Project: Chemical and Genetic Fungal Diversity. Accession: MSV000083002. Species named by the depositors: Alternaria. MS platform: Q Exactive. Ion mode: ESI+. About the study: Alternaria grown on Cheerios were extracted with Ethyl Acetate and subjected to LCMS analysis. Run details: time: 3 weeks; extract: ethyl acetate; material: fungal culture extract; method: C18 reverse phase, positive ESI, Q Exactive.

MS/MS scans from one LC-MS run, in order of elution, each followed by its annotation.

MsmsSpectrum(title=1, selectedIonMz=309.0960, charge="1+", retentionTimeS=9, mz_array=np.array([57.070, 67.054, 69.070, 81.070, 83.085, 85.028, 95.085, 99.080, 107.085, 109.101, 177.091, 191.070, 193.122, 195.028, 203.070, 205.085, 207.065, 217.085, 219.064, 221.080, 231.065, 245.080, 249.075, 273.075, 278.992, 291.085, 291.195, 309.095]), intensity_array=np.array([14, 24, 20, 35, 15, 16, 38, 17, 15, 16, 14, 48, 14, 20, 32, 23, 100, 25, 44, 23, 71, 46, 35, 41, 21, 15, 16, 25]), annotation=["C4H9+", "C5H7+", "C5H9+", "C6H9+", "C6H11+", "C4H5O2+", "C7H11+", "C6H11O+", "C8H11+", "C8H13+", "C11H13O2+", "C11H11O3+", "C12H17O2+", "C9H7O5+", "C12H11O3+", "C12H13O3+", "C11H11O4+", "C13H13O3+", "C12H11O4+", "C12H13O4+", "C13H11O4+", "C14H13O4+", "C13H13O5+", "C15H13O5+", "", "C15H15O6+", "", "precursor"])
ID: Composition C15H17O7+; not identified further.

MsmsSpectrum(title=2, selectedIonMz=261.1805, charge="1+", retentionTimeS=16, mz_array=np.array([70.065, 71.068, 72.081, 84.081, 86.096, 116.107, 118.086, 129.102, 130.050, 130.086, 142.086, 144.102, 147.076, 147.112, 148.060, 156.138, 172.108, 174.148, 177.091, 205.086, 211.143, 217.085, 219.065, 221.032, 221.051, 229.154, 233.081, 239.043]), intensity_array=np.array([100, 2, 2, 12, 17, 3, 6, 9, 3, 6, 3, 29, 5, 7, 2, 2, 2, 4, 4, 3, 2, 2, 1, 2, 2, 9, 1, 2]), annotation=["C4H8N+", "", "", "C5H10N+", "C5H12N+", "", "C5H12NO2+", "C6H13N2O+", "", "C6H12NO2+", "", "C7H14NO2+", "C5H11N2O3+", "C6H15N2O2+", "", "", "", "C9H20NO2+", "", "", "", "", "", "", "", "C11H21N2O3+", "", ""])
ID: C12H25N2O4+; most likely C12H24N2O4 as [M+H]+. No structure assigned. Likely class: Carboxylic acids and derivatives.

MsmsSpectrum(title=3, selectedIonMz=174.1486, charge="1+", retentionTimeS=20, mz_array=np.array([55.054, 59.049, 60.056, 70.065, 72.081, 72.937, 81.070, 85.065, 86.096, 96.081, 98.096, 99.099, 112.075, 113.963, 114.091, 116.070, 116.107, 128.107, 129.102, 130.086, 130.097, 131.974, 132.102, 138.127, 151.937, 156.138, 158.092, 174.148]), intensity_array=np.array([1, 3, 6, 17, 7, 1, 1, 2, 2, 2, 12, 1, 1, 5, 4, 6, 5, 1, 5, 2, 2, 3, 1, 1, 3, 17, 2, 100]), annotation=["C4H7+", "C3H7O+", "", "C4H8N+", "C4H10N+", "", "C6H9+", "C5H9O+", "C5H12N+", "C6H10N+", "C6H12N+", "", "C6H10NO+", "", "C6H12NO+", "C5H10NO2+", "C6H14NO+", "C7H14NO+", "", "C6H12NO2+", "", "", "C6H14NO2+", "C9H16N+", "", "C9H18NO+", "", "precursor"])
ID: Composition C9H20NO2+; not identified further.
